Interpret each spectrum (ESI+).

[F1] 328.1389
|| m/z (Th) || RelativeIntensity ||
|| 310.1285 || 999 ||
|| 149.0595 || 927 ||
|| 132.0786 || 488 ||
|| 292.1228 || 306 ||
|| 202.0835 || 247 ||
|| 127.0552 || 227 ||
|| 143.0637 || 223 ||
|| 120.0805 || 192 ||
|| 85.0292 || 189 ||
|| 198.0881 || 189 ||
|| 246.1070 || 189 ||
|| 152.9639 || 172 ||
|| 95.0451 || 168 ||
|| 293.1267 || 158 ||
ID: Ion formula C15H22NO7+; adduct and structure open. RT 1.3 min.
Peak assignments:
- m/z 85.0292 C4H5O2+
- m/z 120.0805 C8H10N+
- m/z 149.0595 C9H9O2+
- m/z 198.0881 C10H14O4+•
- m/z 310.1285 C15H20NO6+ (H2O lost)

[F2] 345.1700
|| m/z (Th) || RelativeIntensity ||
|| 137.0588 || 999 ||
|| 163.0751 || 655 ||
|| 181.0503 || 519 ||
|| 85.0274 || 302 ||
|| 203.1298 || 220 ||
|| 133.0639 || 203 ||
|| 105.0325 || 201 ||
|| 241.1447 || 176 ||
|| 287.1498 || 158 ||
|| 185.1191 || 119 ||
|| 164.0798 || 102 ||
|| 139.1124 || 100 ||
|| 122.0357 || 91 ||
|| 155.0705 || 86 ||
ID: Ion formula C20H25O5+; adduct and structure open. RT 2.9 min.
Chance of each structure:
- 26% Secoisolariciresinol, COc1cc(CC(CO)C(CO)Cc2ccc(O)c(OC)c2)ccc1O as [M+H-H2O]+
- 7% 3,4-Divanillyltetrahydrofuran, COc1cc(CC2COCC2Cc2ccc(O)c(OC)c2)ccc1O as [M+H]+
- 67% none of these
Peak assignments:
- m/z 85.0274 C4H5O2+
- m/z 105.0325 C7H5O+
- m/z 133.0639 C9H9O+
- m/z 137.0588 C8H9O2+
- m/z 139.1124 C9H15O+
- m/z 155.0705 C8H11O3+
- m/z 163.0751 C10H11O2+

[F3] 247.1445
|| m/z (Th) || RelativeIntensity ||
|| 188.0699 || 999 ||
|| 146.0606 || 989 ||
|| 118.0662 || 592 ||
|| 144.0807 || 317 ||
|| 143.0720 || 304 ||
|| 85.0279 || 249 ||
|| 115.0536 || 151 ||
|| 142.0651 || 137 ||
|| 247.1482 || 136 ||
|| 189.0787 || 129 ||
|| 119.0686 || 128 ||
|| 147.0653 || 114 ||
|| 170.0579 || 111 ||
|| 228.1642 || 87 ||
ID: Ion formula C14H19N2O2+; adduct and structure open. RT 2.6 min.
Peak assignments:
- m/z 85.0279 C4H5O2+
- m/z 115.0536 C9H7+
- m/z 142.0651 C10H8N+
- m/z 143.0720 C10H9N+•
- m/z 144.0807 C10H10N+
- m/z 146.0606 C9H8NO+
- m/z 188.0699 C11H10NO2+ (C3H9N lost)
- m/z 189.0787 C11H11NO2+•

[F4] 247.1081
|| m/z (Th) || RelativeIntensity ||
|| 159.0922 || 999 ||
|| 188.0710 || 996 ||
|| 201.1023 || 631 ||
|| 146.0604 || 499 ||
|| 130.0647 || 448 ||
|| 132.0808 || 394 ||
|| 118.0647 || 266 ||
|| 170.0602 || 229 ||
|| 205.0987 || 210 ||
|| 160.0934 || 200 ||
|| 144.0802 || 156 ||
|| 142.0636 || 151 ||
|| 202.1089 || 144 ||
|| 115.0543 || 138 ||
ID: N-Acetyltryptophan, C13H14N2O3, [M+H]+, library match (level 2). SMILES CC(=O)NC(Cc1c[nH]c2ccccc12)C(=O)O. RT 2.9 min.
Peak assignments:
- m/z 115.0543 C9H7+
- m/z 118.0647 C8H8N+ (piece *c1c[nH]c2ccccc12)
- m/z 130.0647 C9H8N+ indolylmethyl (quinolinium)
- m/z 132.0808 C9H10N+ (piece *Cc1c[nH]c2ccccc12)
- m/z 144.0802 C10H10N+
- m/z 146.0604 C9H8NO+
- m/z 159.0922 C10H11N2+ tryptophan immonium
- m/z 170.0602 C11H8NO+ (C2H7NO2 lost)
- m/z 188.0710 C11H10NO2+ (piece *C(Cc1c[nH]c2ccccc12)C(=O)O)
- m/z 201.1023 C12H13N2O+ (CH2O2 lost)

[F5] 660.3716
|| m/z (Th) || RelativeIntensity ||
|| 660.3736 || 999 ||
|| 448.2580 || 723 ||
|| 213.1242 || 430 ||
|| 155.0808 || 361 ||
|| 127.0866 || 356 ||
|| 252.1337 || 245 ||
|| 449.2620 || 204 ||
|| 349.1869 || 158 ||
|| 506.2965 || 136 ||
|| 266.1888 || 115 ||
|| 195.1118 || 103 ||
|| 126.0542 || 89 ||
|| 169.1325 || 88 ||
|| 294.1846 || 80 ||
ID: Ion C32H50N7O8+, likely [M+H]+ of C32H49N7O8; structure open. RT 2.8 min.
Chance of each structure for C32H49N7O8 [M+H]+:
- 15% CC(C)C(NC(=O)C1CCCN1C(=O)C1CCCN1C(=O)C1CCCN1C(=O)CN)C(=O)N1CCCC1C(=O)N1CCCC1C(=O)O (in silico)
- 85% none of these
Peak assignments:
- m/z 126.0542 C6H8NO2+
- m/z 127.0866 C6H11N2O+
- m/z 155.0808 C7H11N2O2+
- m/z 169.1325 C9H17N2O+
- m/z 195.1118 C10H15N2O2+
- m/z 252.1337 C12H18N3O3+
- m/z 266.1888 C19H24N+
- m/z 294.1846 C20H24NO+
- m/z 349.1869 C17H25N4O4+
- m/z 448.2580 C27H34N3O3+
- m/z 506.2965 C25H40N5O6+
- m/z 660.3736 C32H50N7O8+ precursor

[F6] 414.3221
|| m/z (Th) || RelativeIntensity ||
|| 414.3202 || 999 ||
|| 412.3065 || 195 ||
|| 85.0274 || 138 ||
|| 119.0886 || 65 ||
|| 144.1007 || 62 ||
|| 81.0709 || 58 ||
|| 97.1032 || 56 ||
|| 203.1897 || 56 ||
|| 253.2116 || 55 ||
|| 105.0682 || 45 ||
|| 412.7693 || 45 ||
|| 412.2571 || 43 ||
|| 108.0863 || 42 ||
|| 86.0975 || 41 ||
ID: [M+H]+ of CAR 16:1;O, C23H43NO5 (rule-based lipid annotation). RT 4.2 min.
Peak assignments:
- m/z 85.0274 C4H5O2+
- m/z 414.3202 C23H44NO5+ precursor

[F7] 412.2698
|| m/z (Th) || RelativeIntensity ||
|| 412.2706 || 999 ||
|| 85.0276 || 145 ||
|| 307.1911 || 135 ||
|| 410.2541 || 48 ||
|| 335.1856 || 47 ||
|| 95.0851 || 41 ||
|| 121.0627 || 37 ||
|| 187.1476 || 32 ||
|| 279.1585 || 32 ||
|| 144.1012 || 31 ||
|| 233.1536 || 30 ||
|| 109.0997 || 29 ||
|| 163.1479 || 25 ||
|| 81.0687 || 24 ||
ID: [M+H]+ of CAR 15:3;O2, C22H37NO6 (rule-based lipid annotation). RT 3.3 min.
Peak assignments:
- m/z 85.0276 C4H5O2+
- m/z 95.0851 C7H11+
- m/z 144.1012 C7H14NO2+
- m/z 163.1479 C12H19+
- m/z 187.1476 C14H19+
- m/z 233.1536 C15H21O2+
- m/z 279.1585 C16H23O4+
- m/z 307.1911 C18H27O4+
- m/z 335.1856 C19H27O5+ (C3H11NO lost)
- m/z 412.2706 C22H38NO6+ precursor

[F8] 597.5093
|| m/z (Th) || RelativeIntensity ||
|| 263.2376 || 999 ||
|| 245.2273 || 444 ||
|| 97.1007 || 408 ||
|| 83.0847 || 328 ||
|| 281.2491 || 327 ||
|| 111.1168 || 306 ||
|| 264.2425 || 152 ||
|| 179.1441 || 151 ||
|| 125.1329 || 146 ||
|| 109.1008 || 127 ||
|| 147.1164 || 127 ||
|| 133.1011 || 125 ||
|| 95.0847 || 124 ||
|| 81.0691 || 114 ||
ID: Ion formula C36H69O6+; adduct and structure open. RT 5.4 min.
Peak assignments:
- m/z 81.0691 C6H9+
- m/z 83.0847 C6H11+
- m/z 95.0847 C7H11+
- m/z 97.1007 C7H13+
- m/z 109.1008 C8H13+
- m/z 111.1168 C8H15+
- m/z 125.1329 C9H17+
- m/z 133.1011 C10H13+
- m/z 147.1164 C11H15+
- m/z 263.2376 C18H31O+

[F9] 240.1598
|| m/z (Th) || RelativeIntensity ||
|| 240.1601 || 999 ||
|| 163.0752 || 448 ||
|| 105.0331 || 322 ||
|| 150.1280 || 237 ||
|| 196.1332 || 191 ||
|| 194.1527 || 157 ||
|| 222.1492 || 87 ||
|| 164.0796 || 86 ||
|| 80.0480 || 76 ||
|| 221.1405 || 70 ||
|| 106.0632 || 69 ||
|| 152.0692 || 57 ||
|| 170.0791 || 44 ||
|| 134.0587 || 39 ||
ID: Ion formula C13H22NO3+; adduct and structure open. RT 3.8 min.
Peak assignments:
- m/z 105.0331 C7H5O+
- m/z 150.1280 C10H16N+ (C3H6O3 lost)
- m/z 163.0752 C10H11O2+ (C3H11NO lost)
- m/z 194.1527 C12H20NO+ (CH2O2 lost)
- m/z 196.1332 C11H18NO2+ (C2H4O lost)
- m/z 222.1492 C13H20NO2+ (H2O lost)
- m/z 240.1601 C13H22NO3+ precursor

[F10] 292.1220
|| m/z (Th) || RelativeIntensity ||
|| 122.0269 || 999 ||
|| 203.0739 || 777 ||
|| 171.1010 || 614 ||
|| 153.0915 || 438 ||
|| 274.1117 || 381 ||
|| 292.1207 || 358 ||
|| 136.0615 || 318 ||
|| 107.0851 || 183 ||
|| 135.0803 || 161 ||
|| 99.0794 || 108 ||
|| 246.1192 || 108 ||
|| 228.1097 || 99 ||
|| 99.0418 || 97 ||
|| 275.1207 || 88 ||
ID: Ion C12H22NO5S+, likely [M+H]+ of C12H21NO5S; structure open. RT 2.9 min.
Peak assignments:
- m/z 99.0794 C6H11O+
- m/z 107.0851 C8H11+
- m/z 122.0269 C3H8NO2S+
- m/z 135.0803 C9H11O+
- m/z 153.0915 C9H13O2+
- m/z 171.1010 C9H15O3+
- m/z 203.0739 C9H15O3S+ (C3H7NO2 lost)
- m/z 292.1207 C12H22NO5S+ precursor

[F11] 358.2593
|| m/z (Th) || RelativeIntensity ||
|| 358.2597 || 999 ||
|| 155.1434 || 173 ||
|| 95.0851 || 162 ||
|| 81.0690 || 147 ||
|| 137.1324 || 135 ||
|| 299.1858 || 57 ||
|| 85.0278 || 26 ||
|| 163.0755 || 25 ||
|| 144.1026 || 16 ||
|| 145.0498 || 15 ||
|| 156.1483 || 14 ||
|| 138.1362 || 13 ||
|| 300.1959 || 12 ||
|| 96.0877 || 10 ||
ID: Ion formula C19H36NO5+; adduct and structure open. RT 3.4 min.
Peak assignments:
- m/z 81.0690 C6H9+
- m/z 85.0278 C4H5O2+
- m/z 95.0851 C7H11+
- m/z 137.1324 C10H17+
- m/z 144.1026 C7H14NO2+
- m/z 145.0498 C6H9O4+
- m/z 155.1434 C10H19O+
- m/z 163.0755 C10H11O2+
- m/z 299.1858 C16H27O5+ (C3H9N lost)
- m/z 358.2597 C19H36NO5+ precursor

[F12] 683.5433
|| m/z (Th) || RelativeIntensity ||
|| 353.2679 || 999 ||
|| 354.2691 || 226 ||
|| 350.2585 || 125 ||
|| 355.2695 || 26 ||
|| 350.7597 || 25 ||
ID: Ion formula C38H76NaO8+; adduct and structure open. RT 6.6 min.
Peak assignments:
- m/z 353.2679 C21H37O4+

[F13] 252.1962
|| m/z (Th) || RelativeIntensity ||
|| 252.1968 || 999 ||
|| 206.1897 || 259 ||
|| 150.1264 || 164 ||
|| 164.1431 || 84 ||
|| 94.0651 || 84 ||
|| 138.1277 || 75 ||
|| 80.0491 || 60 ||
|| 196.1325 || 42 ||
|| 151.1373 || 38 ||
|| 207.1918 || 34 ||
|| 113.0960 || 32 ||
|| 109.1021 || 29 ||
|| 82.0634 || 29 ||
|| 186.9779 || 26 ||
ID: Ion formula C15H26NO2+; adduct and structure open. RT 5.3 min.
Peak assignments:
- m/z 80.0491 C5H6N+
- m/z 94.0651 C6H8N+
- m/z 113.0960 C7H13O+
- m/z 138.1277 C9H16N+
- m/z 164.1431 C11H18N+ (C4H8O2 lost)
- m/z 196.1325 C11H18NO2+ (C4H8 lost)
- m/z 206.1897 C14H24N+ (CH2O2 lost)
- m/z 252.1968 C15H26NO2+ precursor

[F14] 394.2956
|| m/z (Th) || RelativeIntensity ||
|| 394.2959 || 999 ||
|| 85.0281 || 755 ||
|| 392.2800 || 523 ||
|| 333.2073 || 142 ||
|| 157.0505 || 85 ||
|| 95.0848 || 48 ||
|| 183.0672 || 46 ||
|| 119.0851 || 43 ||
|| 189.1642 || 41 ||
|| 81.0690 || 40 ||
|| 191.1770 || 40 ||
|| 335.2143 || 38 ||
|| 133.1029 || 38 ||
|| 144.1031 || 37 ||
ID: Ion formula C23H40NO4+; adduct and structure open. RT 4.4 min.
Peak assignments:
- m/z 81.0690 C6H9+
- m/z 85.0281 C4H5O2+
- m/z 95.0848 C7H11+
- m/z 119.0851 C9H11+
- m/z 189.1642 C14H21+
- m/z 394.2959 C23H40NO4+ precursor

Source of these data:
Source: Homo sapiens
MS platform: maXis
Extract: ethanol extraction
Material: stool
Recent antibiotic use: <6 months
Clinical group: rotavirus vaccine non-responder
Study: CMI - UVA Fecal Metabolomics 10.11.2018
Accession: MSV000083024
